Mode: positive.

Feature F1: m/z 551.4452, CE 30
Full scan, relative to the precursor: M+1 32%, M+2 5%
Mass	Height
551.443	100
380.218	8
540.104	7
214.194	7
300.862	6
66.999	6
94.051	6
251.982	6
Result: Unassigned. Retention time: 6.1 min.

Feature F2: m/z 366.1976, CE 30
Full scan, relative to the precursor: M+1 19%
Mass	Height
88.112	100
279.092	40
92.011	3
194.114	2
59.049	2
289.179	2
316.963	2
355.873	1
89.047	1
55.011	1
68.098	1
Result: No annotation. Retention time: 3.0 min.

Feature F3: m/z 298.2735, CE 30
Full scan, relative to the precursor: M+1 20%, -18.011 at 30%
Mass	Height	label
95.085	100	C7H11+
81.070	83	C6H9+
97.101	73	C7H13+
69.070	70	C5H9+
83.085	65	C6H11+
57.070	60	C4H9+
71.085	60	C5H11+
141.127	49	C9H17O+
111.116	48	C8H15+
245.227	46	C18H29+
109.101	46	C8H13+
147.117	39	C11H15+
133.101	33	C10H13+
263.237	33	C18H31O+
155.142	30	C10H19O+
137.133	29	C10H17+
121.101	28	C9H13+
161.132	27	C12H17+
67.054	26	C5H7+
253.252	23	C17H33O+
55.054	22	C4H7+
175.148	21
207.806	17
123.116	17	C9H15+
211.888	16
166.825	15
137.096	15	C9H13O+
67.957	15
Result: Ion formula C18H36NO2+; adduct and structure open. Confidence 1.00. Retention time: 3.2 min.

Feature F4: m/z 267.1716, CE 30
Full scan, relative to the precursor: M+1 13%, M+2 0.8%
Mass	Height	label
98.984	100	H4O4P+
155.046	6	C4H12O4P+
116.995	2
57.070	1
211.110	1
Result: C12H27O4P, seen as [M+H]+; assigned to Tributyl phosphate, CCCCOP(=O)(OCCCC)OCCCC. Likely class: Organic phosphoric acids and derivatives. Confidence 0.91. Retention time: 3.8 min.
Ranked candidates for C12H27O4P [M+H]+: Tributyl phosphate, CCCCOP(=O)(OCCCC)OCCCC (0.91); other (0.09)

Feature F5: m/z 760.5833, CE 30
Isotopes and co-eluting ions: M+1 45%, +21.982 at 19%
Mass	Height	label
184.073	100	C5H15NO4P+
92.011	30
86.096	20	C5H12N+
407.488	10
301.694	9
387.847	9
177.005	8
111.925	8
Result: [M+H]+ of PC 34:1, C42H82NO8P (rule-based lipid annotation). Retention time: 7.2 min.

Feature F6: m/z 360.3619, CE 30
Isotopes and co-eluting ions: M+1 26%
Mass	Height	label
360.362	100	C25H46N+ precursor
91.054	38	C7H7+
268.299	28	C18H38N+
58.065	12	C3H8N+
240.764	1
92.009	1
57.064	1
55.934	1
Result: Ion formula C25H46N+; adduct and structure open. Likely class: Benzene and substituted derivatives. Confidence 1.00. Retention time: 6.2 min.

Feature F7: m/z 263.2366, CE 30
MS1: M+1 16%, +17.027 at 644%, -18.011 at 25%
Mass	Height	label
263.236	100	C18H31O+ precursor
95.085	52	C7H11+
81.070	40	C6H9+
245.225	35
109.100	33	C8H13+
67.054	23	C5H7+
131.107	20
243.760	18
181.980	15
Result: Ion formula C18H31O+; adduct and structure open. Confidence 1.00. Retention time: 5.1 min.

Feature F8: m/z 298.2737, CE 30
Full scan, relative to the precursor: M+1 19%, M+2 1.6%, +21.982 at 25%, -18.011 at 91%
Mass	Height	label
81.070	100	C6H9+
83.085	95	C6H11+
95.085	95	C7H11+
97.101	93	C7H13+
109.101	88	C8H13+
245.226	77	C18H29+
69.070	76	C5H9+
71.085	60	C5H11+
263.236	56	C18H31O+
57.070	56	C4H9+
155.142	43	C10H19O+
67.054	43	C5H7+
123.116	42	C9H15+
147.117	37	C11H15+
133.101	34	C10H13+
137.132	33	C10H17+
111.117	33	C8H15+
161.132	28	C12H17+
119.085	28	C9H11+
121.101	27	C9H13+
55.054	27	C4H7+
93.070	26	C7H9+
280.263	24	C18H34NO+
135.117	23	C10H15+
85.101	22	C6H13+
137.095	20	C9H13O+
163.147	19	C12H19+
107.085	18	C8H11+
Result: Ion formula C18H36NO2+; adduct and structure open. Confidence 1.00. Retention time: 5.1 min.

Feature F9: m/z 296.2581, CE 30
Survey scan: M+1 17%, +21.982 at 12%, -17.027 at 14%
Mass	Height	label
279.231	100	C18H31O2+
57.070	100	C4H9+
81.070	65	C6H9+
141.127	64	C9H17O+
95.086	59	C7H11+
127.112	52	C8H15O+
261.221	48	C18H29O+
71.086	47	C5H11+
109.102	46	C8H13+
135.117	44	C10H15+
93.070	33	C7H9+
153.127	33	C10H17O+
121.101	32	C9H13+
183.138	31	C11H19O2+
67.054	30	C5H7+
123.117	28	C9H15+
83.086	27	C6H11+
69.070	26	C5H9+
169.123	24	C10H17O2+
296.259	20	C18H34NO2+ precursor
119.085	20	C9H11+
271.873	20
251.235	20	C17H31O+
233.225	18	C17H29+
123.080	18	C8H11O+
163.150	18
85.101	17	C6H13+
149.132	16	C11H17+
Result: Ion formula C18H34NO2+; adduct and structure open. Confidence 1.00. Retention time: 3.8 min.

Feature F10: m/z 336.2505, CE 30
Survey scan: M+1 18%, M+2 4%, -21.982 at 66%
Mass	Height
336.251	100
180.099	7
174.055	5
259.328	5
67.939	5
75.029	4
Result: Unknown. Retention time: 3.2 min.

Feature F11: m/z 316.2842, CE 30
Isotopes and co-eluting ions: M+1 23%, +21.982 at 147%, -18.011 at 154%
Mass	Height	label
81.070	100	C6H9+
83.085	91	C6H11+
69.070	85	C5H9+
97.101	85	C7H13+
95.086	79	C7H11+
71.086	77	C5H11+
57.070	69	C4H9+
92.009	69
109.101	66	C8H13+
123.117	66	C9H15+
263.237	56	C18H31O+
245.227	53
111.117	50	C8H15+
155.144	48	C10H19O+
67.054	46	C5H7+
133.101	45	C10H13+
141.127	45	C9H17O+
102.091	41
161.132	32	C12H17+
107.086	29	C8H11+
250.939	28
106.087	27
149.132	26	C11H17+
121.102	26	C9H13+
55.054	25	C4H7+
135.117	22	C10H15+
79.112	20
98.115	19
Result: Ion formula C18H38NO3+; adduct and structure open. Confidence 1.00. Retention time: 3.2 min.

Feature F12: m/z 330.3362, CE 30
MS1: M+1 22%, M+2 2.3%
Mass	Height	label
330.336	100	C20H44NO2+ precursor
312.325	6	C20H42NO+
106.086	4	C4H12NO2+
88.075	4	C4H10NO+
70.065	2	C4H8N+
102.092	1	C5H12NO+
57.070	1	C4H9+
286.309	1
98.984	1
71.085	1	C5H11+
Result: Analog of Lauryldiethanolamine (CCCCCCCCCCCCN(CCO)CCO); mass difference +56.0626, +C4H8. Ion C20H44NO2+, neutral C20H43NO2. Treat the relationship as a lead only. Retention time: 5.1 min.

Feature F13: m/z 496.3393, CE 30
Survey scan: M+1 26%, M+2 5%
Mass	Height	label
184.073	100	C5H15NO4P+
104.107	72	C5H14NO+
86.096	13	C5H12N+
496.336	7	C24H51NO7P+ precursor
478.327	6	C24H49NO6P+
60.081	4
313.274	4
125.000	4
258.110	1
440.349	1
126.019	1
85.101	1
119.930	1
92.009	1
57.070	1
Result: Fragments are those of a lysophosphatidylcholine. Mass fits LPC 16:0, C24H50NO7P, as [M+H]+. Retention time: 7.2 min.

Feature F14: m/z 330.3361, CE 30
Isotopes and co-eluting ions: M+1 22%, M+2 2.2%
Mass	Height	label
330.336	100	C20H44NO2+ precursor
312.324	5	C20H42NO+
106.086	3	C4H12NO2+
88.075	3	C4H10NO+
102.091	1	C5H12NO+
70.065	1	C4H8N+
286.311	1
71.086	1	C5H11+
57.070	1	C4H9+
Result: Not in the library, but it fragments like Lauryldiethanolamine (CCCCCCCCCCCCN(CCO)CCO) offset by +56.0626 = +C4H8. Formula C20H43NO2, [M+H]+. The formula is firmer than the structure. Retention time: 5.6 min.

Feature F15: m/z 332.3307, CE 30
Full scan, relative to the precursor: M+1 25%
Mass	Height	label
332.330	100	C23H42N+ precursor
91.054	36	C7H7+
240.268	29	C16H34N+
58.065	12	C3H8N+
136.112	1
240.304	1
Result: [M]+ of C23H42N: Benzyl-dimethyl-tetradecylammonium, CCCCCCCCCCCCCC[N+](C)(C)Cc1ccccc1, or an isomer much like it. Likely class: Benzene and substituted derivatives. Confidence 0.97. Retention time: 3.4 min.
Ranked candidates for C23H42N [M]+: Benzyl-dimethyl-tetradecylammonium, CCCCCCCCCCCCCC[N+](C)(C)Cc1ccccc1 (0.97); other (0.03)

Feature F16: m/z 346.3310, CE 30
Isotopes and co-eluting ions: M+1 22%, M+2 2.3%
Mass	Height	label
346.331	100	C20H44NO3+ precursor
298.309	35	C19H40NO+
318.203	8
122.081	7	C4H12NO3+
300.193	7
74.060	6	C3H8NO+
58.065	6	C3H8N+
88.075	6	C4H10NO+
244.166	5
262.177	4
328.319	4	C20H42NO2+
56.049	3	C3H6N+
118.086	3	C5H12NO2+
261.173	3
57.070	3	C4H9+
92.010	3
321.764	2
71.086	2	C5H11+
155.145	2
Result: Ion formula C20H44NO3+; adduct and structure open. Likely class: Organonitrogen compounds. Confidence 0.97. Retention time: 6.3 min.
Ranked candidates for C20H44NO3 [M]+: CCCCCCCCCCCCCCCC[N+](O)(CCO)CCO (in silico) (0.16); other (0.84)

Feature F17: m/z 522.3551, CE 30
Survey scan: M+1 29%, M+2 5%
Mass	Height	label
184.073	100	C5H15NO4P+
86.096	7	C5H12N+
125.000	3
104.107	2
60.081	2
Result: [M+H]+ of LPC 18:1, C26H52NO7P (rule-based lipid annotation). Retention time: 7.1 min.

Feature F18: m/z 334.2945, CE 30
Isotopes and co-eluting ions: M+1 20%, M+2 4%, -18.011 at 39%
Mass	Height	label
334.295	100	C18H40NO4+ precursor
242.247	30	C15H32NO+
286.273	10	C17H36NO2+
92.009	6
86.060	5	C4H8NO+
88.076	4	C4H10NO+
104.070	3	C4H10NO2+
74.060	2	C3H8NO+
58.065	2	C3H8N+
56.050	2	C3H6N+
Result: Ion formula C18H40NO4+; adduct and structure open. Confidence 0.99. Retention time: 3.0 min.

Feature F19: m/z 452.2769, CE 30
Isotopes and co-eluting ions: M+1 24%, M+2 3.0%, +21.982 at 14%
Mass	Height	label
311.258	100	C19H35O3+
163.133	20	C8H19O3+
89.059	18	C4H9O2+
155.070	13	C8H11O3+
317.196	12
107.070	8	C4H11O3+
95.085	8	C7H11+
217.108	8
69.070	8	C5H9+
121.101	8	C9H13+
83.086	7	C6H11+
81.070	7	C6H9+
109.101	7	C8H13+
92.009	7
111.043	7	C6H7O2+
157.160	7
179.025	7
305.378	7
201.141	6
272.776	5
Result: Level 3: LPE 16:1 | C21H42NO7P | [M+H]+. Retention time: 4.7 min.

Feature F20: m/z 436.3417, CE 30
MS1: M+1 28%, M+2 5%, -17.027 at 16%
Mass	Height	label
149.023	100	C8H5O3+
71.085	16	C5H11+
167.033	11	C8H7O4+
57.070	10	C4H9+
368.180	5
85.089	5
156.076	4
390.378	4
77.939	4
249.939	4
245.174	4
77.982	4
Result: C26H46NO4+; most likely C26H42O4 as [M+NH4]+. No structure assigned. Likely class: Benzene and substituted derivatives. Confidence 0.91. Retention time: 6.1 min.
Ranked candidates for C26H42O4 [M+NH4]+: Dinonyl phthalate, CCCCCCCCCOC(=O)c1ccccc1C(=O)OCCCCCCCCC (0.11); Octyl decyl phthalate, CCCCCCCCCCOC(=O)c1ccccc1C(=O)OCCCCCCCC (0.05); 1-O-heptyl 2-O-undecyl benzene-1,2-dicarboxylate, CCCCCCCCCCCOC(=O)c1ccccc1C(=O)OCCCCCCC (0.04); bis(2-ethylheptyl) benzene-1,2-dicarboxylate, CCCCCC(CC)COC(=O)c1ccccc1C(=O)OCC(CC)CCCCC (0.03); other (0.77)

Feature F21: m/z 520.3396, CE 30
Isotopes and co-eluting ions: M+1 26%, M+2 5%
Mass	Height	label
184.073	100	C5H15NO4P+
86.096	7	C5H12N+
104.107	3
125.000	2
481.977	2
509.375	2
265.775	2
92.011	1
82.931	1
Result: Level 3: LPC 18:2 | C26H50NO7P | [M+H]+. Retention time: 5.0 min.

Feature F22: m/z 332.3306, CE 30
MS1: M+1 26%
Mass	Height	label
332.330	100	C23H42N+ precursor
91.054	34	C7H7+
240.268	29	C16H34N+
58.065	12	C3H8N+
240.304	1
Result: [M]+ of C23H42N: Benzyl-dimethyl-tetradecylammonium, CCCCCCCCCCCCCC[N+](C)(C)Cc1ccccc1, or an isomer much like it. Likely class: Benzene and substituted derivatives. Confidence 0.97. Retention time: 4.2 min.
Ranked candidates for C23H42N [M]+: Benzyl-dimethyl-tetradecylammonium, CCCCCCCCCCCCCC[N+](C)(C)Cc1ccccc1 (0.97); other (0.03)

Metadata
Sample origin: Mus musculus
MS platform: Thermo Q Exactive Orbitrap
Treatment: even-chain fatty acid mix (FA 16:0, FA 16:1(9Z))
Time: 96 h
Dose: 100 uM
Genotype: wild type
Material: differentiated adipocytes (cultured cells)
Strain: 3T3-L1
Data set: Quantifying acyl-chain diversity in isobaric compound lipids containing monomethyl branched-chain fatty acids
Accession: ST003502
